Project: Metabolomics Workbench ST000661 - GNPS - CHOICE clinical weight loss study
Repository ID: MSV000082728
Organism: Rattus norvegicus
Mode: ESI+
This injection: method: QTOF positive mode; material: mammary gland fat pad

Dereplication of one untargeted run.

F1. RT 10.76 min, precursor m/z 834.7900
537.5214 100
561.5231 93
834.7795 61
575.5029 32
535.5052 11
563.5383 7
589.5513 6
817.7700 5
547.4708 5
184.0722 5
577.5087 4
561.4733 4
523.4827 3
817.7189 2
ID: Ion C53H104NO5+, likely [M+NH4]+ of C53H100O5; structure open. Class: Glycerolipids.
Assigned peaks: 535.5052 = C35H67O3+; 537.5214 = C35H69O3+; 561.5231 = C37H69O3+; 563.5383 = C37H71O3+; 817.7700 = C53H101O5+

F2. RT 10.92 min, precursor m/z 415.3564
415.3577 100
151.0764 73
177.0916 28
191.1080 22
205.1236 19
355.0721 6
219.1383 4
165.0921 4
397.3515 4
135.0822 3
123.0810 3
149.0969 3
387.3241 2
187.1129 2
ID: Ion formula C28H47O2+; adduct and structure open.
Possible structures for C28H46O2 [M+H]+ (probability): CC(C)=CCCC(C)CCCC(C)CCCC1(C)CCc2cc(O)c(C)c(C)c2O1 (0.08); CC(C)=CCCC(C)CCCC(C)CCCC1(C)CCc2c(C)c(O)cc(C)c2O1 (0.07); not listed (0.85)
Assigned peaks: 123.0810 = C8H11O+; 149.0969 = C10H13O+; 151.0764 = C9H11O2+; 165.0921 = C10H13O2+; 177.0916 = C11H13O2+; 191.1080 = C12H15O2+; 205.1236 = C13H17O2+; 219.1383 = C14H19O2+; 415.3577 = precursor

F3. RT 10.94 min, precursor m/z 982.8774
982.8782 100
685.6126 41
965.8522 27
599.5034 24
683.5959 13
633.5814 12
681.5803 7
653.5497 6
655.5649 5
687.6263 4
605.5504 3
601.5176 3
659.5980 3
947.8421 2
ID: triacylglycerol; TG 60:5; C63H112O6; [M+NH4]+.
Assigned peaks: 599.5034 = C39H67O4+; 601.5176 = C39H69O4+; 605.5504 = C39H73O4+; 633.5814 = C41H77O4+; 653.5497 = C43H73O4+; 655.5649 = C43H75O4+; 659.5980 = C43H79O4+; 681.5803 = C45H77O4+; 683.5959 = C45H79O4+; 685.6126 = C45H81O4+; 687.6263 = C45H83O4+; 947.8421 = C63H111O5+; 965.8522 = C63H113O6+; 982.8782 = precursor

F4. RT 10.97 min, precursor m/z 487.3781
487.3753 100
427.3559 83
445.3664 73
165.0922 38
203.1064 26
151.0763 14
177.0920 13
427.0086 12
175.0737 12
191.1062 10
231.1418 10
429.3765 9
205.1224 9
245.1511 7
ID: Ion formula C31H51O4+; adduct and structure open. Class: Prenol lipids.
Assigned peaks: 151.0763 = C9H11O2+; 165.0922 = C10H13O2+; 177.0920 = C11H13O2+; 191.1062 = C12H15O2+; 203.1064 = C13H15O2+; 205.1224 = C13H17O2+; 427.3559 = C29H47O2+; 445.3664 = C29H49O3+; 487.3753 = precursor

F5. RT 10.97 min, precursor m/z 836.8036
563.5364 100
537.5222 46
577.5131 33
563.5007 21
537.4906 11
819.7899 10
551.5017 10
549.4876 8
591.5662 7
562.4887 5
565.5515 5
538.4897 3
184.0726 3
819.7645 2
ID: Best ion formula, uncertain: C53H106NO5+.
Assigned peaks: 537.4906 = C34H65O4+; 537.5222 = C35H69O3+; 551.5017 = C35H67O4+; 563.5364 = C37H71O3+

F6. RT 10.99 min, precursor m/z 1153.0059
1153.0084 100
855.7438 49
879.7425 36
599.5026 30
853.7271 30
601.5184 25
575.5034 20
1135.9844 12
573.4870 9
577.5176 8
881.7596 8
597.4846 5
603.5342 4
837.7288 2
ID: Ion C73H134NO8+, likely [M+NH4]+ of C73H130O8; structure open. Class: Glycerolipids.
Assigned peaks: 853.7271 = C55H97O6+; 855.7438 = C55H99O6+; 879.7425 = C57H99O6+; 881.7596 = C57H101O6+; 1135.9844 = C73H131O8+; 1153.0084 = precursor

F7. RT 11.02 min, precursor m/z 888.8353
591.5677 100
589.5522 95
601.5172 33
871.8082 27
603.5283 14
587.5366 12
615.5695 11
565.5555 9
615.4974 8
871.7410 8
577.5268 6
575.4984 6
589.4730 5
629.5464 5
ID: Best ion formula, uncertain: C57H110NO5+.
Assigned peaks: 565.5555 = C37H73O3+; 587.5366 = C39H71O3+; 589.5522 = C39H73O3+; 591.5677 = C39H75O3+; 615.5695 = C41H75O3+; 871.8082 = C57H107O5+

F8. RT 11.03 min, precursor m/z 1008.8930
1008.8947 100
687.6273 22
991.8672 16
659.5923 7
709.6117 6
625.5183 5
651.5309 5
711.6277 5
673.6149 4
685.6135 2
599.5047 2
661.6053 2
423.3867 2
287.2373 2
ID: triacylglycerol; TG 62:6; C65H114O6; [M+NH4]+.
Assigned peaks: 287.2373 = C20H31O+; 599.5047 = C39H67O4+; 625.5183 = C41H69O4+; 651.5309 = C43H71O4+; 673.6149 = C44H81O4+; 685.6135 = C45H81O4+; 687.6273 = C45H83O4+; 709.6117 = C47H81O4+; 711.6277 = C47H83O4+; 991.8672 = C65H115O6+; 1008.8947 = precursor

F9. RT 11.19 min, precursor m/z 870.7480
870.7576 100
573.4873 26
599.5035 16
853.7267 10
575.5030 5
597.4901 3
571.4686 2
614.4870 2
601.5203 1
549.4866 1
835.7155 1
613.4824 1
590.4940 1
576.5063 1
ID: Ion C55H100NO6+, likely [M+NH4]+ of C55H96O6; structure open. Class: Glycerolipids.
Assigned peaks: 549.4866 = C35H65O4+; 571.4686 = C37H63O4+; 573.4873 = C37H65O4+; 575.5030 = C37H67O4+; 597.4901 = C39H65O4+; 599.5035 = C39H67O4+; 601.5203 = C39H69O4+; 853.7267 = C55H97O6+; 870.7576 = precursor

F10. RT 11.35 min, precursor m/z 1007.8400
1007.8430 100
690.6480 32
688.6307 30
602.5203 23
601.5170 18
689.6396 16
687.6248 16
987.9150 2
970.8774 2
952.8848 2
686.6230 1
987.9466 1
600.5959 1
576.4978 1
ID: Best ion formula, uncertain: C63H116KO6+.
Assigned peaks: 601.5170 = C39H69O4+; 602.5203 = C41H71K+•; 688.6307 = C47H85K+•; 689.6396 = C47H86K+; 1007.8430 = precursor

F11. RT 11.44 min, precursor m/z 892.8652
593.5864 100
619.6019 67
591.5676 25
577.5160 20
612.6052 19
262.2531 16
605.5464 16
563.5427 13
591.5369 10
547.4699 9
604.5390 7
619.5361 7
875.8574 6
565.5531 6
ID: Best ion formula, uncertain: C57H114NO5+.
Assigned peaks: 262.2531 = C18H32N+; 563.5427 = C37H71O3+; 565.5531 = C37H73O3+; 591.5676 = C39H75O3+; 593.5864 = C39H77O3+; 619.6019 = C41H79O3+

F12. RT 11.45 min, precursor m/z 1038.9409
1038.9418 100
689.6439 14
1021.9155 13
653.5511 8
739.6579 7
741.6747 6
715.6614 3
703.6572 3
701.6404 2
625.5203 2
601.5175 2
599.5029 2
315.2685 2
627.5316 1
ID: Ion C67H124NO6+, likely [M+NH4]+ of C67H120O6; structure open. Class: Glycerolipids.
Assigned peaks: 315.2685 = C22H35O+; 599.5029 = C39H67O4+; 601.5175 = C39H69O4+; 625.5203 = C41H69O4+; 627.5316 = C41H71O4+; 653.5511 = C43H73O4+; 689.6439 = C45H85O4+; 701.6404 = C46H85O4+; 703.6572 = C46H87O4+; 715.6614 = C47H87O4+; 739.6579 = C49H87O4+; 741.6747 = C49H89O4+; 1021.9155 = C67H121O6+; 1038.9418 = precursor

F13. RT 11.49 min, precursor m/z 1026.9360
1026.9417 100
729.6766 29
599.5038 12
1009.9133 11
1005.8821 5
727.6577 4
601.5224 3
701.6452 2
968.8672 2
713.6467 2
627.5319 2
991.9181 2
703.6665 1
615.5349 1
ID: Ion C66H124NO6+, likely [M+NH4]+ of C66H120O6; structure open. Class: Glycerolipids.
Assigned peaks: 599.5038 = C39H67O4+; 601.5224 = C39H69O4+; 627.5319 = C41H71O4+; 701.6452 = C46H85O4+; 713.6467 = C47H85O4+; 727.6577 = C48H87O4+; 729.6766 = C48H89O4+; 968.8672 = C62H114NO6+; 1009.9133 = C66H121O6+; 1026.9417 = precursor

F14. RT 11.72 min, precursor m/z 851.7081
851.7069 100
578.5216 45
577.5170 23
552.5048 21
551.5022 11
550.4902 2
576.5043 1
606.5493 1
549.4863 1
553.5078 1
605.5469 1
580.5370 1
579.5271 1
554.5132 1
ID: Best ion formula, uncertain: C53H96NaO6+.

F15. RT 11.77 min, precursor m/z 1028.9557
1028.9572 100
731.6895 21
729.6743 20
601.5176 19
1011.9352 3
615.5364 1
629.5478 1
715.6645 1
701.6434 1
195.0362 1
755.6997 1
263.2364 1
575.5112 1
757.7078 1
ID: Ion C66H126NO6+, likely [M+NH4]+ of C66H122O6; structure open. Class: Glycerolipids.
Assigned peaks: 601.5176 = C39H69O4+; 615.5364 = C40H71O4+; 629.5478 = C41H73O4+; 701.6434 = C46H85O4+; 715.6645 = C47H87O4+; 729.6743 = C48H89O4+; 731.6895 = C48H91O4+; 1011.9352 = C66H123O6+; 1028.9572 = precursor

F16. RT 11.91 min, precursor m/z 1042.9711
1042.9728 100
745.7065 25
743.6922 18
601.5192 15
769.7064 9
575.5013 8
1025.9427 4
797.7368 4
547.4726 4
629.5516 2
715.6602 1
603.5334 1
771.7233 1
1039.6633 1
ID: Best ion formula, uncertain: C67H128NO6+.
Assigned peaks: 575.5013 = C37H67O4+; 601.5192 = C39H69O4+; 603.5334 = C39H71O4+; 629.5516 = C41H73O4+; 715.6602 = C47H87O4+; 743.6922 = C49H91O4+; 745.7065 = C49H93O4+; 769.7064 = C51H93O4+; 797.7368 = C53H97O4+; 1025.9427 = C67H125O6+; 1042.9728 = precursor

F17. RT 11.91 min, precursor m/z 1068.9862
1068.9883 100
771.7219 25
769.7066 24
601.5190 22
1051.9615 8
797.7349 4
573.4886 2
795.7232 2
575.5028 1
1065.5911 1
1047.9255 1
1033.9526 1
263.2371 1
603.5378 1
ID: Ion C69H130NO6+, likely [M+NH4]+ of C69H126O6; structure open. Class: Glycerolipids.
Assigned peaks: 601.5190 = C39H69O4+; 769.7066 = C51H93O4+; 771.7219 = C51H95O4+; 795.7232 = C53H95O4+; 797.7349 = C53H97O4+; 1051.9615 = C69H127O6+; 1068.9883 = precursor

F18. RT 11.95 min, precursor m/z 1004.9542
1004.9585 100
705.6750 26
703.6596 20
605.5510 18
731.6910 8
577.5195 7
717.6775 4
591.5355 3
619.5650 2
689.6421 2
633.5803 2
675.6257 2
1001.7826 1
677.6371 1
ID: triacylglycerol; TG 61:1; C64H122O6; [M+NH4]+.
Assigned peaks: 577.5195 = C37H69O4+; 591.5355 = C38H71O4+; 605.5510 = C39H73O4+; 619.5650 = C40H75O4+; 633.5803 = C41H77O4+; 675.6257 = C44H83O4+; 689.6421 = C45H85O4+; 703.6596 = C46H87O4+; 705.6750 = C46H89O4+; 717.6775 = C47H89O4+; 731.6910 = C48H91O4+; 1004.9585 = precursor

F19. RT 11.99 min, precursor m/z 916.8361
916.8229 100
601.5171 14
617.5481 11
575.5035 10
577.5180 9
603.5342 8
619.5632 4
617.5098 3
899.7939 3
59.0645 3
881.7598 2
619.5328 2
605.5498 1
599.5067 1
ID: Ion formula C58H110NO6+; adduct and structure open. Class: Glycerolipids.
Assigned peaks: 575.5035 = C37H67O4+; 577.5180 = C37H69O4+; 601.5171 = C39H69O4+; 603.5342 = C39H71O4+; 605.5498 = C39H73O4+; 617.5481 = C40H73O4+; 619.5328 = C39H71O5+; 619.5632 = C40H75O4+; 916.8229 = precursor

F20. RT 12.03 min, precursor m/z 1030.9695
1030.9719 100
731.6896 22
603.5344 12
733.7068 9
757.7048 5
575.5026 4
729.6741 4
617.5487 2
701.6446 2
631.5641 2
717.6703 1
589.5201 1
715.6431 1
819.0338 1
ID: Best ion formula, uncertain: C66H128NO6+.
Assigned peaks: 575.5026 = C37H67O4+; 589.5201 = C38H69O4+; 603.5344 = C39H71O4+; 617.5487 = C40H73O4+; 631.5641 = C41H75O4+; 701.6446 = C46H85O4+; 729.6741 = C48H89O4+; 731.6896 = C48H91O4+; 733.7068 = C48H93O4+; 757.7048 = C50H93O4+; 1030.9719 = precursor

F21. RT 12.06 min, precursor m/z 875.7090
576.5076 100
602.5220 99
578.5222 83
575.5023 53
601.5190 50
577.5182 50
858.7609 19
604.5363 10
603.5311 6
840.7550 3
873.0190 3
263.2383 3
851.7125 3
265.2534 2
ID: Best ion formula, uncertain: C55H96NaO6+.

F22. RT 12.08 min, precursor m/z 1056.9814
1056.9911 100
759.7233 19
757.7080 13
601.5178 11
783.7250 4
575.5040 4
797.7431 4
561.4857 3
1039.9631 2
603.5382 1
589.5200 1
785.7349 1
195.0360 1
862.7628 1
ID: Best ion formula, uncertain: C68H130NO6+.
Assigned peaks: 589.5200 = C38H69O4+; 601.5178 = C39H69O4+; 603.5382 = C39H71O4+; 757.7080 = C50H93O4+; 759.7233 = C50H95O4+; 783.7250 = C52H95O4+; 785.7349 = C52H97O4+; 797.7431 = C53H97O4+; 1039.9631 = C68H127O6+; 1056.9911 = precursor

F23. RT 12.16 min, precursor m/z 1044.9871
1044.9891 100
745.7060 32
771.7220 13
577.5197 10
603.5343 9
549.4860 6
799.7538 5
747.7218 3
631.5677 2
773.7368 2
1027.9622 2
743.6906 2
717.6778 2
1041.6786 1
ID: Best ion formula, uncertain: C67H130NO6+.
Assigned peaks: 577.5197 = C37H69O4+; 603.5343 = C39H71O4+; 631.5677 = C41H75O4+; 717.6778 = C47H89O4+; 743.6906 = C49H91O4+; 745.7060 = C49H93O4+; 747.7218 = C49H95O4+; 771.7220 = C51H95O4+; 773.7368 = C51H97O4+; 799.7538 = C53H99O4+; 1027.9622 = C67H127O6+; 1044.9891 = precursor

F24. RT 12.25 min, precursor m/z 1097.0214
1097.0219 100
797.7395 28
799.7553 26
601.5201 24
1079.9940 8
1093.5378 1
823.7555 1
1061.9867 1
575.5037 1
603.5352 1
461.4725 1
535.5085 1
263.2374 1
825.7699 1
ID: Ion C71H134NO6+, likely [M+NH4]+ of C71H130O6; structure open. Class: Glycerolipids.
Assigned peaks: 797.7395 = C53H97O4+; 799.7553 = C53H99O4+; 1079.9940 = C71H131O6+; 1097.0219 = precursor

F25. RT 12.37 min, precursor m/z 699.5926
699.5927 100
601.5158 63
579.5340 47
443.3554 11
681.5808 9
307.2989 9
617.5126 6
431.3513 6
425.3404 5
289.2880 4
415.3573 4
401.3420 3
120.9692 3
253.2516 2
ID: Formula only (level 4): C45H78O5, [M+H]+.
Assigned peaks: 289.2880 = C21H37+; 307.2989 = C21H39O+; 401.3420 = C27H45O2+; 415.3573 = C28H47O2+; 425.3404 = C29H45O2+; 431.3513 = C28H47O3+; 443.3554 = C29H47O3+; 579.5340 = C37H71O4+; 601.5158 = C39H69O4+; 617.5126 = C39H69O5+; 681.5808 = C45H77O4+; 699.5927 = precursor

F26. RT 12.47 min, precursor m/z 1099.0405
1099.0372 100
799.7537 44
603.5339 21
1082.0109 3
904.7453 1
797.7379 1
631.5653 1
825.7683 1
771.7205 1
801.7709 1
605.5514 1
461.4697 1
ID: Ion C71H136NO6+, likely [M+NH4]+ of C71H132O6; structure open. Class: Glycerolipids.
Assigned peaks: 799.7537 = C53H99O4+; 1082.0109 = C71H133O6+; 1099.0372 = precursor

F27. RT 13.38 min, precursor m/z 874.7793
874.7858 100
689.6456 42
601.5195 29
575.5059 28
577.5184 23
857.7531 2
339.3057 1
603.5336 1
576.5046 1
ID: Ion C55H104NO6+, likely [M+NH4]+ of C55H100O6; structure open. Class: Glycerolipids.
Assigned peaks: 575.5059 = C37H67O4+; 577.5184 = C37H69O4+; 601.5195 = C39H69O4+; 689.6456 = C45H85O4+; 874.7858 = precursor
